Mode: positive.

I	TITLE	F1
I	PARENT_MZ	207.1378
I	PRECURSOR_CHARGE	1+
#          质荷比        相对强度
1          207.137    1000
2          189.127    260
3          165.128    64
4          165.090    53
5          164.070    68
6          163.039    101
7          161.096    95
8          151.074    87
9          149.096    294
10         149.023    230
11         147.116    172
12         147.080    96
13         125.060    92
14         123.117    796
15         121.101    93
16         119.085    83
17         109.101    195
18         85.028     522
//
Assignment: The ion is C13H19O2+. tR 5.8 min.
Peak assignments: 85.028 C4H5O2+; 109.101 C8H13+ loss of C5H6O2; 119.085 C9H11+ loss of C4H8O2; 121.101 C9H13+ loss of C4H6O2; 123.117 C9H15+ loss of C4H4O2; 125.060 C7H9O2+ loss of C6H10; 147.080 C10H11O+ loss of C3H8O; 147.116 C11H15+ loss of C2H4O2; 149.096 C10H13O+ loss of C3H6O; 151.074 C9H11O2+ loss of C4H8; 161.096 C11H13O+ loss of C2H6O; 165.090 C10H13O2+ loss of C3H6; 165.128 C11H17O+ loss of C2H2O; 189.127 C13H17O+ loss of H2O; 207.137 precursor

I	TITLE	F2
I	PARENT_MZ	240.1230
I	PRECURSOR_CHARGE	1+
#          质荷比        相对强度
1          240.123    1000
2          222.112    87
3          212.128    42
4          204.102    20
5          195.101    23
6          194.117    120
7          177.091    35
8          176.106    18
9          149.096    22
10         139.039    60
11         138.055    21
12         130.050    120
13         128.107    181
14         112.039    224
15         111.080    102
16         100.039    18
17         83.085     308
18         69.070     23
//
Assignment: The ion is C12H18NO4+. tR 4.4 min.
Peak assignments: 69.070 C5H9+; 83.085 C6H11+; 100.039 C4H6NO2+; 111.080 C7H11O+; 112.039 C5H6NO2+; 128.107 C7H14NO+; 130.050 C5H8NO3+; 138.055 C7H8NO2+; 139.039 C7H7O3+; 149.096 C10H13O+ loss of C2H5NO3; 176.106 C11H14NO+ loss of CH2O2 + H2O; 177.091 C11H13O2+ loss of CH5NO2; 194.117 C11H16NO2+ loss of CH2O2; 195.101 C11H15O3+ loss of CH3NO; 204.102 C12H14NO2+ loss of 2 H2O; 212.128 C11H18NO3+ loss of CO; 222.112 C12H16NO3+ loss of H2O; 240.123 precursor

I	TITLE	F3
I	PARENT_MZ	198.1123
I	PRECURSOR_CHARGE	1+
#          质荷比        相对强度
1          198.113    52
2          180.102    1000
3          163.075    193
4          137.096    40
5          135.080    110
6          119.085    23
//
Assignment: Ion C10H16NO3+, likely [M+H]+ of C10H15NO3; structure open. tR 6.7 min.
Peak assignments: 135.080 C9H11O+ loss of CH5NO2; 163.075 C10H11O2+ loss of H2O + NH3; 180.102 C10H14NO2+ loss of H2O; 198.113 precursor

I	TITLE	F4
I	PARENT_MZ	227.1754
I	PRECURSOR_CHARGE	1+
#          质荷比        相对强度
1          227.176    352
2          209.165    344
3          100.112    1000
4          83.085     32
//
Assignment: The ion is C12H23N2O2+. tR 3.3 min.
Peak assignments: 100.112 C6H14N+; 209.165 C12H21N2O+ loss of H2O; 227.176 precursor

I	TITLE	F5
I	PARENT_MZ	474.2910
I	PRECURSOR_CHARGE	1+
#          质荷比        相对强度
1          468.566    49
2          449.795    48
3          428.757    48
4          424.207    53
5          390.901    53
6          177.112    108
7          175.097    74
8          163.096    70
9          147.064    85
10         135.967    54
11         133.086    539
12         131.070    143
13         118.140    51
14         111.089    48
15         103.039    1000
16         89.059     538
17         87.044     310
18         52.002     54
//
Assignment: Ion C20H44NO11+, likely [M+NH4]+ of C20H40O11; structure open. tR 5.6 min.
Candidates for C20H40O11 [M+NH4]+, with the chance of each: CCOC(=O)COCCOCCOCCOCCOCCOCCOCCOCCO (in silico) (0.19); none of these (0.81)
Peak assignments: 87.044 C4H7O2+; 89.059 C4H9O2+; 103.039 C4H7O3+; 131.070 C6H11O3+; 133.086 C6H13O3+; 163.096 C7H15O4+; 177.112 C8H17O4+

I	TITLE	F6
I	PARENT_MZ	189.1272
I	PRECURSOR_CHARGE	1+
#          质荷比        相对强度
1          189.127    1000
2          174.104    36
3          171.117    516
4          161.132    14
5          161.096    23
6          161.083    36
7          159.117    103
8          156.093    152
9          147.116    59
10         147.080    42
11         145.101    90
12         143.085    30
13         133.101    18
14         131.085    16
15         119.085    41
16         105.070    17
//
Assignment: The ion is C13H17O+. Co-elutes with F1, which gives this ion as a fragment: possibly formed in the source. tR 5.8 min.
Peak assignments: 119.085 C9H11+ loss of C4H6O; 143.085 C11H11+ loss of C2H6O; 145.101 C11H13+ loss of C2H4O; 147.080 C10H11O+ loss of C3H6; 147.116 C11H15+ loss of C2H2O; 156.093 C12H12+•; 159.117 C12H15+ loss of CH2O; 161.096 C11H13O+ loss of C2H4; 171.117 C13H15+ loss of H2O; 189.127 precursor

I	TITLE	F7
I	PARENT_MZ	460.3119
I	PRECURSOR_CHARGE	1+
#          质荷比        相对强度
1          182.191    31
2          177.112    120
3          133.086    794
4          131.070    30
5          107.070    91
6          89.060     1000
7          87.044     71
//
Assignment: Ion C20H46NO10+, likely [M+NH4]+ of C20H42O10; structure open. Likely class: Organooxygen compounds. tR 5.4 min.
Candidates for C20H42O10 [M+NH4]+, with the chance of each: OCCOCCOCCOCCOCCCCOCCOCCOCCOCCO (0.48); PEG-10EO, CCOCCOCCOCCOCCOCCOCCOCCOCCOCCO (0.08); none of these (0.44)
Peak assignments: 87.044 C4H7O2+; 89.060 C4H9O2+; 107.070 C4H11O3+; 133.086 C6H13O3+; 177.112 C8H17O4+

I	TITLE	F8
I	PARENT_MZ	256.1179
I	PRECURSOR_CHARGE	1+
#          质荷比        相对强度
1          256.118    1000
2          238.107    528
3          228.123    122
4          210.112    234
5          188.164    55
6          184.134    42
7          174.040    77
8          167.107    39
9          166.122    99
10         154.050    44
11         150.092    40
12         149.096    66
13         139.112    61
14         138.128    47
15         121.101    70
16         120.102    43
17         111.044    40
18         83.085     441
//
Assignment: Ion C12H18NO5+, likely [M+H]+ of C12H17NO5; structure open. tR 5.5 min.
Candidates for C12H17NO5 [M+H]+, with the chance of each: Rubrobramide, CC(C)CC12NC(=O)C3(O)C(=O)CC(C)(OC13)O2 (0.10); none of these (0.90)
Peak assignments: 83.085 C6H11+; 111.044 C6H7O2+; 120.102 C5H14NO2+; 121.101 C9H13+; 138.128 C9H16N+; 139.112 C9H15O+; 149.096 C10H13O+; 150.092 C9H12NO+; 154.050 C7H8NO3+; 166.122 C10H16NO+ loss of C2H2O4; 167.107 C10H15O2+ loss of C2H3NO3; 174.040 C6H8NO5+ loss of C6H10; 184.134 C10H18NO2+ loss of C2O3; 210.112 C11H16NO3+ loss of CH2O2; 228.123 C11H18NO4+ loss of CO; 238.107 C12H16NO4+ loss of H2O; 256.118 precursor

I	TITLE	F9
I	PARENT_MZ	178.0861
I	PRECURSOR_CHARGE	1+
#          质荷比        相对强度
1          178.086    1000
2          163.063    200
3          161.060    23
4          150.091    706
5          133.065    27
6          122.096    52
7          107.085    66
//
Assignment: Ion C10H12NO2+, likely [M+H]+ of C10H11NO2; structure open. tR 6.7 min.
Peak assignments: 107.085 C8H11+ loss of C2HNO2; 122.096 C8H12N+ loss of C2O2; 150.091 C9H12NO+ loss of CO; 163.063 C9H9NO2+•; 178.086 precursor

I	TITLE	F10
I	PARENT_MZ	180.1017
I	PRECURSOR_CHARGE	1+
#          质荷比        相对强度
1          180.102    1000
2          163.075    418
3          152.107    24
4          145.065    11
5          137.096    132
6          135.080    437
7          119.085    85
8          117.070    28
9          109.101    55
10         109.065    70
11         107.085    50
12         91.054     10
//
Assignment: The ion is C10H14NO2+. tR 6.6 min.
Peak assignments: 107.085 C8H11+ loss of C2H3NO2; 109.065 C7H9O+ loss of C3H5NO; 109.101 C8H13+ loss of C2HNO2; 117.070 C9H9+ loss of CH5NO2; 119.085 C9H11+ loss of CH3NO2; 135.080 C9H11O+ loss of CH3NO; 137.096 C9H13O+ loss of HNCO; 152.107 C9H14NO+ loss of CO; 163.075 C10H11O2+ loss of NH3; 180.102 precursor

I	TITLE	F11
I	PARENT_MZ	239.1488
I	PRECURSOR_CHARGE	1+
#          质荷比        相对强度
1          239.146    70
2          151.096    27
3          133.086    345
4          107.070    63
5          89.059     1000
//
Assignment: The ion is C10H23O6+. Likely class: Organooxygen compounds. May be an in-source fragment. tR 2.9 min.
Peak assignments: 89.059 C4H9O2+; 107.070 C4H11O3+; 133.086 C6H13O3+; 239.146 precursor

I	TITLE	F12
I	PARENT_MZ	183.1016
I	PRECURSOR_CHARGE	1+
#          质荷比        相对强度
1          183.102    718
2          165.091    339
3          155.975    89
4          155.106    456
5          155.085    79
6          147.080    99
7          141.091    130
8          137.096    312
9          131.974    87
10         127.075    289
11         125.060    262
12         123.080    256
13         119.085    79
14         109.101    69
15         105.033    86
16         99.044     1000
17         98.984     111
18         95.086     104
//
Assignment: The ion is C10H15O3+. tR 3.8 min.
Peak assignments: 95.086 C7H11+ loss of C3H4O3; 99.044 C5H7O2+ loss of C5H8O; 105.033 C7H5O+ loss of C3H10O2; 109.101 C8H13+ loss of C2H2O3; 119.085 C9H11+ loss of CH2O2 + H2O; 123.080 C8H11O+ loss of C2H4O2; 125.060 C7H9O2+ loss of C3H6O; 127.075 C7H11O2+ loss of C3H4O; 137.096 C9H13O+ loss of CH2O2; 141.091 C8H13O2+ loss of C2H2O; 147.080 C10H11O+ loss of 2 H2O; 155.106 C9H15O2+ loss of CO; 165.091 C10H13O2+ loss of H2O; 183.102 precursor

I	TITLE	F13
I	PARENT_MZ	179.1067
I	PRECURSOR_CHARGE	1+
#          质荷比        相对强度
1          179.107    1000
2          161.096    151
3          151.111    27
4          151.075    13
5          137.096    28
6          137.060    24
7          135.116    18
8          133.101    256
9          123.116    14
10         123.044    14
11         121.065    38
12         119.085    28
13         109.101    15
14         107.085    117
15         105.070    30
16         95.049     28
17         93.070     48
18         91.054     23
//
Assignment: The ion is C11H15O2+. tR 6.2 min.
Peak assignments: 91.054 C7H7+ loss of C4H8O2; 93.070 C7H9+ loss of C4H6O2; 95.049 C6H7O+ loss of C5H8O; 105.070 C8H9+ loss of C3H6O2; 107.085 C8H11+ loss of C3H4O2; 109.101 C8H13+ loss of C3H2O2; 119.085 C9H11+ loss of C2H4O2; 121.065 C8H9O+ loss of C3H6O; 123.044 C7H7O2+ loss of C4H8; 123.116 C9H15+ loss of C2O2; 133.101 C10H13+ loss of CH2O2; 135.116 C10H15+ loss of CO2; 137.060 C8H9O2+ loss of C3H6; 137.096 C9H13O+ loss of C2H2O; 151.075 C9H11O2+ loss of C2H4; 151.111 C10H15O+ loss of CO; 161.096 C11H13O+ loss of H2O; 179.107 precursor

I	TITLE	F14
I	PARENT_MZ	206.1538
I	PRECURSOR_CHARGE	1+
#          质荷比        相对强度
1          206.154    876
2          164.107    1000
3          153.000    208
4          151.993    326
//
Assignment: The ion is C13H20NO+. tR 3.2 min.
Peak assignments: 164.107 C10H14NO+ loss of C3H6; 206.154 precursor

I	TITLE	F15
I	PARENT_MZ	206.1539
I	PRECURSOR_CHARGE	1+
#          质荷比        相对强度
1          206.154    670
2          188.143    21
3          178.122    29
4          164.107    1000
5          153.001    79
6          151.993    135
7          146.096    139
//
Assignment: The ion is C13H20NO+. tR 2.8 min.
Peak assignments: 146.096 C10H12N+ loss of C3H8O; 164.107 C10H14NO+ loss of C3H6; 206.154 precursor

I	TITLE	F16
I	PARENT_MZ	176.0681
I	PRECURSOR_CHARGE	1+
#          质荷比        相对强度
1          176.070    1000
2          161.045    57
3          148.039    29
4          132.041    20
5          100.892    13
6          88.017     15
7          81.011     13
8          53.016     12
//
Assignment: No confident match or formula. tR 3.5 min.

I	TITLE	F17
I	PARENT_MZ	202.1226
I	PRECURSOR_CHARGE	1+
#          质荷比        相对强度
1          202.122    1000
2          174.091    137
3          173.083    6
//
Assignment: The ion is C13H16NO+. Likely class: Quinolines and derivatives. tR 5.7 min.
Candidates for C13H15NO [M+H]+, with the chance of each: 6-ethoxy-2,4-dimethylquinoline, CCOc1ccc2nc(C)cc(C)c2c1 (0.26); none of these (0.74)
Peak assignments: 174.091 C11H12NO+ loss of C2H4; 202.122 precursor

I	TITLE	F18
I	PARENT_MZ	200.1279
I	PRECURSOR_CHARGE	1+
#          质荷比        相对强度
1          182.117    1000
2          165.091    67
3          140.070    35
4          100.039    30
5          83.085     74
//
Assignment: The ion is C10H18NO3+. tR 6.2 min.
Peak assignments: 83.085 C6H11+; 165.091 C10H13O2+ loss of H2O + NH3; 182.117 C10H16NO2+ loss of H2O

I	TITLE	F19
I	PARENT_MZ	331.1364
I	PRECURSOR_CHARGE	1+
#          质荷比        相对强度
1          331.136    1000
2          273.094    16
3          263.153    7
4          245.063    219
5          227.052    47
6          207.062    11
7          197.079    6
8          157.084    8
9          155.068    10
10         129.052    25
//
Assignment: Ion C13H24NaO8+, likely [M+Na]+ of C13H24O8; structure open. tR 5.3 min.
Peak assignments: 129.052 C4H10NaO3+; 155.068 C6H12NaO3+; 227.052 C8H12NaO6+; 245.063 C8H14NaO7+ loss of C5H10O; 273.094 C10H18NaO7+ loss of C3H6O; 331.136 precursor

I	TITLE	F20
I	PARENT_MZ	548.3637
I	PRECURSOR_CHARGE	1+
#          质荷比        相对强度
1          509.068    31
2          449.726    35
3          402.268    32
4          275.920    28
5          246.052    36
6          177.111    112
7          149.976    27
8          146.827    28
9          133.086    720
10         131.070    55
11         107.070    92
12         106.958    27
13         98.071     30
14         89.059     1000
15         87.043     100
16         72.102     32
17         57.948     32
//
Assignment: Ion C24H54NO12+, likely [M+NH4]+ of C24H50O12; structure open. Likely class: Organooxygen compounds. tR 6.4 min.
Candidates for C24H50O12 [M+NH4]+, with the chance of each: CCOCCOCCOCCOCCOCCOCCOCCOCCOCCOCCOCCO (in silico) (0.13); none of these (0.87)
Peak assignments: 87.043 C4H7O2+; 89.059 C4H9O2+; 107.070 C4H11O3+; 131.070 C6H11O3+; 133.086 C6H13O3+

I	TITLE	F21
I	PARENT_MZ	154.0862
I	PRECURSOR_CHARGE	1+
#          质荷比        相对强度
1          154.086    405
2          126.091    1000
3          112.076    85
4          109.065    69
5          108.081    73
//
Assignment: The ion is C8H12NO2+. tR 3.1 min.
Peak assignments: 108.081 C7H10N+ loss of CH2O2; 109.065 C7H9O+ loss of CH3NO; 112.076 C6H10NO+ loss of C2H2O; 126.091 C7H12NO+ loss of CO; 154.086 precursor

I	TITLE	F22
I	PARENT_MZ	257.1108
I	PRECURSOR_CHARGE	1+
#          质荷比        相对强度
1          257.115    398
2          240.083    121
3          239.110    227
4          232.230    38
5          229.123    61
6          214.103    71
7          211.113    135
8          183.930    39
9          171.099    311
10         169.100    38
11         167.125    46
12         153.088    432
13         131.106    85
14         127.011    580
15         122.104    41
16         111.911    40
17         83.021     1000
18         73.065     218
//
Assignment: Ion C9H18N2NaO5+, likely [M+Na]+ of C9H18N2O5; structure open. Likely class: Carboxylic acids and derivatives. tR 5.7 min.
Peak assignments: 73.065 C4H9O+; 127.011 C2H4N2NaO3+; 131.106 C7H15O2+; 153.088 C7H14NaO2+; 171.099 C7H16NaO3+ loss of C2H2N2O2

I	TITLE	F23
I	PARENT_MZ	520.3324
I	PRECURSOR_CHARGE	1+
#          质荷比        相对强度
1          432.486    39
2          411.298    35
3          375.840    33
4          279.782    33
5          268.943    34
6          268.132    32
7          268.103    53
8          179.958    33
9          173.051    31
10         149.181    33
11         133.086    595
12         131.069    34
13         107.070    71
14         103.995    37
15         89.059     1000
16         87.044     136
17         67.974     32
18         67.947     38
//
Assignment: C22H46O12, seen as [M+NH4]+; assigned to undecaethylene glycol, OCCOCCOCCOCCOCCOCCOCCOCCOCCOCCOCCO. Likely class: Organooxygen compounds. tR 6.5 min.
Candidates for C22H46O12 [M+NH4]+, with the chance of each: undecaethylene glycol, OCCOCCOCCOCCOCCOCCOCCOCCOCCOCCOCCO (0.92); none of these (0.08)
Peak assignments: 87.044 C4H7O2+; 89.059 C4H9O2+ (piece *CCOCCO); 107.070 C4H11O3+ (piece *OCCOCCO); 133.086 C6H13O3+ (piece *CCOCCOCCO); 268.103 C9H18NO8+

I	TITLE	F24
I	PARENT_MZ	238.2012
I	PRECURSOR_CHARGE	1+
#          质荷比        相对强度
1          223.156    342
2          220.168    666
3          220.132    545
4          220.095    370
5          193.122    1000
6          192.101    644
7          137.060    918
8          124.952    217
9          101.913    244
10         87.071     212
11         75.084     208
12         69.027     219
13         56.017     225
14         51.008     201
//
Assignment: Not annotated. tR 4.5 min.

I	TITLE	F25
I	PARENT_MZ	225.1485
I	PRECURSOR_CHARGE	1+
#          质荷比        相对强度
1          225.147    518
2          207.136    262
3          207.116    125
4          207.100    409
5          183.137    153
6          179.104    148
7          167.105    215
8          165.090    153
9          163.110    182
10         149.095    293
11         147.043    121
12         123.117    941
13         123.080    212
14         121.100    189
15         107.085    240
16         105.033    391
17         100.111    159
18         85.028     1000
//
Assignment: The ion is C13H21O3+. tR 5.8 min.
Candidates for C13H20O3 [M+H]+, with the chance of each: CC(=O)CC(=O)C1=C(C)CC(O)CC1(C)C (0.35); Annuionone A, CC(=O)CCC1C2(C)COC1(C)CC(=O)C2 (0.06); none of these (0.59)
Peak assignments: 85.028 C4H5O2+; 105.033 C7H5O+; 107.085 C8H11+; 121.100 C9H13+; 123.080 C8H11O+; 123.117 C9H15+; 149.095 C10H13O+ loss of C3H8O2; 165.090 C10H13O2+ loss of C3H8O; 183.137 C11H19O2+ loss of C2H2O; 225.147 precursor

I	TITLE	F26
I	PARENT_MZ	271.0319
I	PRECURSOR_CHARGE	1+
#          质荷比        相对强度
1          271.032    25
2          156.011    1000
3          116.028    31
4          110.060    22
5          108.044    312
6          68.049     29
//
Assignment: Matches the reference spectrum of sulfamethizole. Formula C9H10N4O2S2, ion [M+H]+, structure Cc1nnc(NS(=O)(=O)c2ccc(N)cc2)s1. Belongs to Benzene and substituted derivatives. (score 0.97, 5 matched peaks). tR 5.4 min.
Peak assignments: 108.044 C6H6NO+; 110.060 C6H8NO+; 116.028 C3H6N3S+; 156.011 C6H6NO2S+ (piece *S(=O)(=O)c1ccc(N)cc1); 271.032 precursor

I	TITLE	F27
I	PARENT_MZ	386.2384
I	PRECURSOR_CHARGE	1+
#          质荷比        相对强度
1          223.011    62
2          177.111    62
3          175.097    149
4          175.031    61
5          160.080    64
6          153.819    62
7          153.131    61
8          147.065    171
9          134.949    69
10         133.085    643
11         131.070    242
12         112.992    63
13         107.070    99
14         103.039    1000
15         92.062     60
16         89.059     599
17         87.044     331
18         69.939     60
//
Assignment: Ion C16H36NO9+, likely [M+NH4]+ of C16H32O9; structure open. Likely class: Carboxylic acids and derivatives. tR 4.3 min.
Candidates for C16H32O9 [M+NH4]+, with the chance of each: CCOC(=O)COCCOCCOCCOCCOCCOCCO (0.47); COC(=O)CCOCCOCCOCCOCCOCCOCCO (0.04); OCCOCCOCCOC=COCCOCCOCCOCCO (in silico) (0.03); none of these (0.46)
Peak assignments: 87.044 C4H7O2+; 89.059 C4H9O2+; 103.039 C4H7O3+; 107.070 C4H11O3+; 131.070 C6H11O3+; 133.085 C6H13O3+; 147.065 C6H11O4+; 175.097 C8H15O4+; 177.111 C8H17O4+

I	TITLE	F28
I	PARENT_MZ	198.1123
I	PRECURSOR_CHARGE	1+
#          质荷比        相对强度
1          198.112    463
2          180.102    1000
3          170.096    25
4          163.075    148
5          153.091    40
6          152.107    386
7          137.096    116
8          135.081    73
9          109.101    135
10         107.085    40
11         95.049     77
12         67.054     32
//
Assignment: Ion C10H16NO3+, likely [M+H]+ of C10H15NO3; structure open. tR 5.8 min.
Peak assignments: 95.049 C6H7O+; 107.085 C8H11+ loss of C2H5NO3; 109.101 C8H13+ loss of C2H3NO3; 135.081 C9H11O+ loss of CH5NO2; 137.096 C9H13O+ loss of CH3NO2; 152.107 C9H14NO+ loss of CH2O2; 153.091 C9H13O2+ loss of CH3NO; 163.075 C10H11O2+ loss of H2O + NH3; 180.102 C10H14NO2+ loss of H2O; 198.112 precursor

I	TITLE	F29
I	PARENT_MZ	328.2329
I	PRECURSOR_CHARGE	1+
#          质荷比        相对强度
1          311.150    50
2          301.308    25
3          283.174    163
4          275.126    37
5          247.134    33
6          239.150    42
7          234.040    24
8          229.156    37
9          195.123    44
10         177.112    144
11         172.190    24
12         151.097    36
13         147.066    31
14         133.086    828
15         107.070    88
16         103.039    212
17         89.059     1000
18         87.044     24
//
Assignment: Ion C14H34NO7+, likely [M+NH4]+ of C14H30O7; structure open. Likely class: Organooxygen compounds. tR 3.7 min.
Candidates for C14H30O7 [M+NH4]+, with the chance of each: CCOCCOCCOCCOCCOCCOCCO (0.48); CCC(O)COCCOCCOCCOCCOCCO (0.03); none of these (0.49)
Peak assignments: 89.059 C4H9O2+; 103.039 C4H7O3+; 107.070 C4H11O3+; 133.086 C6H13O3+; 177.112 C8H17O4+; 195.123 C8H19O5+; 283.174 C12H27O7+ loss of C2H7N

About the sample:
Source given for the study: environmental samples
Mass spectrometer: Q Exactive
Preparation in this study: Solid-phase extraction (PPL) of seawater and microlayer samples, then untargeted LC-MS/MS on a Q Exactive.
Material: filter
Extract: solid-phase extraction (PPL)
Setting: seaspray mesocosm
Data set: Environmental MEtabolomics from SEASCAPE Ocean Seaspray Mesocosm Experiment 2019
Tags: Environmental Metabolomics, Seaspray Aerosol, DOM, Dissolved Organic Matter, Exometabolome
